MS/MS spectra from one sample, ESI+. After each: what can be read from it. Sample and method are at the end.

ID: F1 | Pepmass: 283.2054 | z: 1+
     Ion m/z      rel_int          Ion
     127.111           80
     143.085          135
     145.101           75
     157.101          193
     169.101          143
     183.117          147
     195.117           82 C15H15+ (C5H12O lost)
     197.132          154
     265.194           81 C20H25+ (H2O lost)
     283.205         1000  precursor
//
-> Composition C20H27O+; not identified further. Elutes at 471 s.

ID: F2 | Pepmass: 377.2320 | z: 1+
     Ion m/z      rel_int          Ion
     109.101          427     C8H13+
     127.112          441
     173.097          272   C12H13O+
     283.207          268
     299.201         1000 C20H27O2+ (C2H6O3 lost)
     301.216          259 C20H29O2+ (C2H4O3 lost)
     317.211          466 C20H29O3+ (C2H4O2 lost)
     319.227          258 C20H31O3+ (C2H2O2 lost)
     375.215          255
     377.232          530  precursor
//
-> Composition C22H33O5+; not identified further. Elutes at 467 s.

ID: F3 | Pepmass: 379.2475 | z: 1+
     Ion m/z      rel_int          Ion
     105.070          370      C8H9+
     109.101          634     C8H13+
     127.112          454
     137.096          397    C9H13O+
     157.101          382
     159.116          362
     283.206          896 C20H27O+ (C2H8O4 lost)
     299.201          878 C20H27O2+ (C2H8O3 lost)
     301.216          943 C20H29O2+ (C2H6O3 lost)
     319.226         1000 C20H31O3+ (C2H4O2 lost)
//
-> Composition C22H35O5+; not identified further. Elutes at 471 s.

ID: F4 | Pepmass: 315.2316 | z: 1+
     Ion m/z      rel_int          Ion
     109.101          319     C8H13+
     127.112          358
     143.085          333
     145.101          308
     157.101          396
     159.080          300   C11H11O+
     173.096          336   C12H13O+
     175.112          263   C12H15O+
     299.201          692 C20H27O2+ (CH4 lost)
     315.232         1000  precursor
//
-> Composition C21H31O2+; not identified further. Elutes at 467 s.

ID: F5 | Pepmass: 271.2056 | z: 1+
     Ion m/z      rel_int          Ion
      71.049           46     C4H7O+
     105.069          104      C8H9+
     127.111         1000
     145.101          210
     157.101          148
     159.117           61
     171.116          135
     185.132          133
     197.133          191
     271.205          389  precursor
//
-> Composition C19H27O+; not identified further. Elutes at 458 s.

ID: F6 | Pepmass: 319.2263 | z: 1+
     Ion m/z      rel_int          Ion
     105.069          371      C8H9+
     109.101          437     C8H13+
     127.111          670
     131.085          374
     145.101          436
     157.101          409
     283.205          464 C20H27O+ (2 H2O lost)
     301.216          882 C20H29O2+ (H2O lost)
     317.212          796
     319.226         1000  precursor
//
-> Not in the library, but it fragments like 8-hydroxy-11-(hydroxymethyl)-1,5,11-trimethyltricyclo[6.2.1.02,6]undec-2-en-9-one (CC1CC=C2C1CC1(O)C(=O)CC2(C)C1(C)CO) offset by +68.0626 = +C5H8. Likely C20H30O3, observed as [M+H]+. The formula is firmer than the structure. Possibly an in-source product of F2. Elutes at 464 s.

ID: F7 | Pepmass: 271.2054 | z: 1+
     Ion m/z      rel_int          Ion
      93.070           47      C7H9+
     105.070          118      C8H9+
     109.100           88     C8H13+
     127.112         1000
     145.101          252
     157.102          204
     171.117          173
     197.132          188
     213.130           83
     271.206          373  precursor
//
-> Composition C19H27O+; not identified further. Elutes at 456 s.

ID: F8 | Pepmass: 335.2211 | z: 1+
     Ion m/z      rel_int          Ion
     109.101          519     C8H13+
     127.112          799
     145.101          490
     157.101          565
     173.096          562   C12H13O+
     213.127          486
     241.159          479 C17H21O+ (C3H10O3 lost)
     299.200         1000 C20H27O2+ (2 H2O lost)
     317.211          854 C20H29O3+ (H2O lost)
     335.222          580  precursor
//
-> Composition C20H31O4+; not identified further. Elutes at 452 s.

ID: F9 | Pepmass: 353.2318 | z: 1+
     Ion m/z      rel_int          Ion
     109.101         1000     C8H13+
     127.112          989
     145.101          481
     157.101          539
     275.201          429 C18H27O2+ (C2H6O3 lost)
     299.201          729 C20H27O2+ (3 H2O lost)
     301.217          604
     316.228          607
     317.212          761
     318.243          962
//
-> Composition C20H33O5+; not identified further. Elutes at 467 s.

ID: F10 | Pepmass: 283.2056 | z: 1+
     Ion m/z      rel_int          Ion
     127.111           87
     143.085          107
     157.101          181
     169.101          127
     183.116          109
     197.132          148
     209.133           89 C16H17+ (C4H10O lost)
     265.195           83 C20H25+ (H2O lost)
     281.191           87
     283.205         1000  precursor
//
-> Composition C20H27O+; not identified further. Elutes at 472 s.

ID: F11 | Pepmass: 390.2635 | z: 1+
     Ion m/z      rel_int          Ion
     107.085           51     C8H11+
     109.101          123     C8H13+
     127.111           73
     183.117           58
     187.112           47   C13H15O+
     206.118           53 C12H16NO2+
     299.199           46 C20H27O2+ (C3H9NO2 lost)
     331.227           73 C21H31O3+ (C2H5NO lost)
     372.253          136 C23H34NO3+ (H2O lost)
     390.264         1000  precursor
//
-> Ion C23H36NO4+, likely [M+H]+ of C23H35NO4; structure open. Elutes at 455 s.

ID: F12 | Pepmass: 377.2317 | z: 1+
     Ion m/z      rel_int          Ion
     109.101          383     C8H13+
     127.112          375
     157.102          258
     173.096          248   C12H13O+
     283.206          248 C20H27O+ (C2H6O4 lost)
     299.201         1000 C20H27O2+ (C2H6O3 lost)
     301.217          260 C20H29O2+ (C2H4O3 lost)
     317.211          354 C20H29O3+ (C2H4O2 lost)
     375.216          243
     377.231          387  precursor
//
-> Composition C22H33O5+; not identified further. Elutes at 469 s.

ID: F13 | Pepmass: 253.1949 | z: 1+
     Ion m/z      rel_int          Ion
     142.077           49
     167.086          137 C13H11+ (C6H14 lost)
     169.101          172
     182.109          366   C14H14+•
     195.117          142 C15H15+ (C4H10 lost)
     197.133         1000
     253.195          601  precursor
//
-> Composition C19H25+; not identified further. Elutes at 478 s.

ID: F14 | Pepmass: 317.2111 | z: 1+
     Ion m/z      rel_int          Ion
     109.101          266     C8H13+
     127.112          318
     131.086          251
     143.086          229
     145.101          280
     157.101          271
     173.096          247   C12H13O+
     299.201          431 C20H27O2+ (H2O lost)
     301.217          296
     317.212         1000  precursor
//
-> Composition C20H29O3+; not identified further. Elutes at 475 s.

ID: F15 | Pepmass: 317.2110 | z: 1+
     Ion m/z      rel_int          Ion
     109.101          267     C8H13+
     127.112          355
     134.097          270
     145.101          273
     146.097          288
     157.101          310
     173.097          284   C12H13O+
     299.201          490 C20H27O2+ (H2O lost)
     300.233          356
     317.212         1000  precursor
//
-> Composition C20H29O3+; not identified further. Elutes at 456 s.

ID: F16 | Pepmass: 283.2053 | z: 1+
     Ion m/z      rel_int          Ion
     127.112           74
     143.085          110
     155.085           71    C12H11+
     157.101          143
     169.101          100
     183.117           95
     195.117           66 C15H15+ (C5H12O lost)
     197.133          126
     209.133           69 C16H17+ (C4H10O lost)
     283.206         1000  precursor
//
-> Composition C20H27O+; not identified further. Elutes at 459 s.

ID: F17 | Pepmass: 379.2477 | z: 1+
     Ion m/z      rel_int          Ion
     109.101          421     C8H13+
     137.096          426    C9H13O+
     159.117          414
     185.132          340
     215.143          327   C15H19O+
     283.205          890 C20H27O+ (C2H8O4 lost)
     299.201          409 C20H27O2+ (C2H8O3 lost)
     301.216          902 C20H29O2+ (C2H6O3 lost)
     319.226         1000 C20H31O3+ (C2H4O2 lost)
     361.237          405 C22H33O4+ (H2O lost)
//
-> Ion C22H35O5+, likely [M+H]+ of C22H34O5; structure open. Elutes at 472 s.

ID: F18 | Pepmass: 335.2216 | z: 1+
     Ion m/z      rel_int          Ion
     109.101          669     C8H13+
     127.112          874
     145.101          517
     157.101          525
     173.096          527   C12H13O+
     299.201          932 C20H27O2+ (2 H2O lost)
     301.217          555
     317.211         1000 C20H29O3+ (H2O lost)
     333.242          574
     335.222          855  precursor
//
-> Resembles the [M+H]+ spectrum of Verrucarol (CC1=CC2OC3CC(O)C(C)(C2(CO)CC1)C31CO1, m/z 267.1591); the precursor differs by +C5H8. Likely C20H30O4, observed as [M+H]+. The link is tentative. Elutes at 466 s.

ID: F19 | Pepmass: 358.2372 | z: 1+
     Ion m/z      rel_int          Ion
     109.101          200     C8H13+
     127.111          116
     158.096          235   C11H12N+
     171.104          181  C12H13N+•
     184.112           90   C13H14N+
     198.127          153   C14H16N+
     199.136          197
     283.206          132 C20H27O+ (C2H5NO2 lost)
     298.216          310 C20H28NO+ (C2H4O2 lost)
     358.237         1000  precursor
//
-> Tentative composition C22H32NO3+. Elutes at 457 s.

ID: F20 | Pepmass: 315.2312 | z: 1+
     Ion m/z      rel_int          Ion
     107.085          349     C8H11+
     109.101          420     C8H13+
     127.112          529
     143.085          399
     146.097          498
     157.101          531
     158.097          365
     171.116          336
     173.096          401   C12H13O+
     299.200         1000 C20H27O2+ (CH4 lost)
//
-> Composition C21H31O2+; not identified further. Elutes at 453 s.

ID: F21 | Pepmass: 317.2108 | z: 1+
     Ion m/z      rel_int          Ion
     109.101          256     C8H13+
     127.112          357
     143.085          261
     145.101          321
     146.097          335
     157.101          291
     173.096          270   C12H13O+
     299.200          486 C20H27O2+ (H2O lost)
     301.216          303
     317.211         1000  precursor
//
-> Composition C20H29O3+; not identified further. Elutes at 457 s.

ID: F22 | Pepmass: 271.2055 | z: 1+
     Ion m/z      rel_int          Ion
     105.071          105      C8H9+
     127.112         1000
     145.102          293
     155.085           87    C12H11+
     157.102          247
     171.117          165
     185.133          198
     197.132          206
     253.196           87
     271.206          433  precursor
//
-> Composition C19H27O+; not identified further. Elutes at 470 s.

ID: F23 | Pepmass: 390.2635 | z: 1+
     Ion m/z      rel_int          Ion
     109.101           97     C8H13+
     127.113           80
     157.101           56
     161.096           42   C11H13O+
     187.111           49   C13H15O+
     299.202           65
     313.217           62 C21H29O2+ (C2H7NO2 lost)
     331.227          118 C21H31O3+ (C2H5NO lost)
     372.254          233 C23H34NO3+ (H2O lost)
     390.264         1000  precursor
//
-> Composition C23H36NO4+; not identified further. Elutes at 466 s.

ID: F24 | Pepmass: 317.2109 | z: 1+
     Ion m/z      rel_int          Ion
     105.070          210      C8H9+
     109.101          262     C8H13+
     127.112          309
     131.085          228
     145.101          263
     157.101          258
     173.096          230   C12H13O+
     299.201          453 C20H27O2+ (H2O lost)
     301.216          230
     317.211         1000  precursor
//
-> Composition C20H29O3+; not identified further. Elutes at 473 s.

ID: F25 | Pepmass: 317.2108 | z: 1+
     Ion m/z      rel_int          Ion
     109.101          296     C8H13+
     127.112          359
     131.085          270
     143.085          272
     145.101          276
     157.101          313
     173.096          281   C12H13O+
     299.200          535 C20H27O2+ (H2O lost)
     301.216          316
     317.212         1000  precursor
//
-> Composition C20H29O3+; not identified further. Elutes at 459 s.

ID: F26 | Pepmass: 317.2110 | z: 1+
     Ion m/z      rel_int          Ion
     109.101          229     C8H13+
     119.086          220     C9H11+
     127.112          314
     131.086          243
     145.101          276
     157.101          276
     173.096          230   C12H13O+
     299.200          495 C20H27O2+ (H2O lost)
     301.216          266
     317.211         1000  precursor
//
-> Composition C20H29O3+; not identified further. Elutes at 472 s.

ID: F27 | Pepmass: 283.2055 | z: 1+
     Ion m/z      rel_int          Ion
     143.085          108
     157.101          176
     169.101          101
     183.117          103
     195.116           81 C15H15+ (C5H12O lost)
     197.132          149
     209.132           84 C16H17+ (C4H10O lost)
     265.196           79
     281.190           97
     283.206         1000  precursor
//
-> Composition C20H27O+; not identified further. Elutes at 456 s.

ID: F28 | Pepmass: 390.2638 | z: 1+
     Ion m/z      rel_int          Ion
     109.101           46     C8H13+
     127.112           42
     187.111           26   C13H15O+
     206.118           42 C12H16NO2+
     245.142           38
     299.201           36 C20H27O2+ (C3H9NO2 lost)
     313.216           48 C21H29O2+ (C2H7NO2 lost)
     331.227           88 C21H31O3+ (C2H5NO lost)
     372.254          234 C23H34NO3+ (H2O lost)
     390.264         1000  precursor
//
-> Composition C23H36NO4+; not identified further. Elutes at 464 s.

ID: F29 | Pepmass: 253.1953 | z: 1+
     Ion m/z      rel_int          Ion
     142.077           45
     157.101          123
     167.085          134 C13H11+ (C6H14 lost)
     169.101          186
     182.109          364   C14H14+•
     197.132         1000
     211.148          156
     253.195          671  precursor
//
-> Composition C19H25+; not identified further. Elutes at 479 s.

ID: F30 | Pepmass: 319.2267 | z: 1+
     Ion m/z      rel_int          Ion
     109.101          446     C8H13+
     127.112          730
     131.085          402
     145.101          468
     157.101          460
     173.133          399
     283.206          500 C20H27O+ (2 H2O lost)
     301.216          903 C20H29O2+ (H2O lost)
     317.211          753
     319.227         1000  precursor
//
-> Level 3: related to the [M+H]+ ion of 8-hydroxy-11-(hydroxymethyl)-1,5,11-trimethyltricyclo[6.2.1.02,6]undec-2-en-9-one, CC1CC=C2C1CC1(O)C(=O)CC2(C)C1(C)CO, with +C5H8 (+68.0626 Da). So [M+H]+ of C20H30O3. The link is tentative. Elutes at 467 s.

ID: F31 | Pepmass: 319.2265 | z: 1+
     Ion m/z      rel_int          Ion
     109.101          497     C8H13+
     119.086          498     C9H11+
     127.111          631
     131.085          498
     157.101          543
     173.132          499
     283.205          630 C20H27O+ (2 H2O lost)
     301.216          840 C20H29O2+ (H2O lost)
     317.211          742
     319.227         1000  precursor
//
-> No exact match. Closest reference: pregnenolone, CC(=O)C1CCC2C3CC=C4CC(O)CCC4(C)C3CCC12C ([M+H]+ 317.2475), shifted by +1.9793 (+O -CH2). Ion C20H31O3+, neutral C20H30O3. The formula is firmer than the structure. Elutes at 479 s.

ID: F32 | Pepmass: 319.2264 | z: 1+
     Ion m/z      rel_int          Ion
     109.101          312     C8H13+
     127.112          565
     131.085          262
     145.101          270
     157.101          332
     173.132          312
     283.206          342 C20H27O+ (2 H2O lost)
     301.216          849 C20H29O2+ (H2O lost)
     317.211          393
     319.227         1000  precursor
//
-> Composition C20H31O3+; not identified further. Elutes at 452 s.

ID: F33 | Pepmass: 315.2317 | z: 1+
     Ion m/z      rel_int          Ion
     109.101          276     C8H13+
     127.112          383
     143.085          315
     145.101          364
     157.101          317
     173.095          305   C12H13O+
     283.206          299 C20H27O+ (CH4O lost)
     299.201          652 C20H27O2+ (CH4 lost)
     300.232          301
     315.232         1000  precursor
//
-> Composition C21H31O2+; not identified further. Elutes at 479 s.

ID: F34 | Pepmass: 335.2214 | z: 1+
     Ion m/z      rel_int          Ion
     109.101          542     C8H13+
     127.112          846
     145.101          479
     157.101          496
     173.096          574   C12H13O+
     299.201          974 C20H27O2+ (2 H2O lost)
     301.216          583
     317.212         1000 C20H29O3+ (H2O lost)
     333.242          486
     335.222          729  precursor
//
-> Composition C20H31O4+; not identified further. Elutes at 468 s.

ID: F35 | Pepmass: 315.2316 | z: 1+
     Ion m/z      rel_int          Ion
     109.101          233     C8H13+
     127.111          267
     143.086          292
     145.101          288
     157.101          239
     173.096          239   C12H13O+
     175.112          223   C12H15O+
     229.159          204
     299.201          465 C20H27O2+ (CH4 lost)
     315.232         1000  precursor
//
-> Composition C21H31O2+; not identified further. Elutes at 466 s.

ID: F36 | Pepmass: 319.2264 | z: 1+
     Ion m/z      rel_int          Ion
     105.070          369      C8H9+
     109.101          427     C8H13+
     127.112          749
     145.101          406
     157.101          472
     173.132          381
     283.206          454 C20H27O+ (2 H2O lost)
     301.216          880 C20H29O2+ (H2O lost)
     317.212          758
     319.227         1000  precursor
//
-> Composition C20H31O3+; not identified further. Elutes at 465 s.

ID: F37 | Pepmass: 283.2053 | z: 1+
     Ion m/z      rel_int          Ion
     127.112           77
     143.085           98
     157.101          149
     169.101          119
     183.116          119
     195.116           83 C15H15+ (C5H12O lost)
     197.132          131
     265.195           88 C20H25+ (H2O lost)
     281.190           82
     283.205         1000  precursor
//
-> Composition C20H27O+; not identified further. Elutes at 457 s.

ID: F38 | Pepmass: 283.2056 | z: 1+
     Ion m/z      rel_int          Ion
     127.111           73
     143.085          108
     155.086           77
     157.101          167
     169.101          120
     183.116          108
     195.117           80 C15H15+ (C5H12O lost)
     197.133          143
     281.190           88
     283.206         1000  precursor
//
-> Composition C20H27O+; not identified further. Elutes at 474 s.

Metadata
Organism: Dictyota pinnatifida
Mass spectrometer: impact II
Preparation in this study: Organic extracts (MeOH; BuOH and EtOAc fractions of Dichothrix) analyzed by LC-MS/MS on a Bruker impact II.
Dataset: Sea Urchin Feeding studies
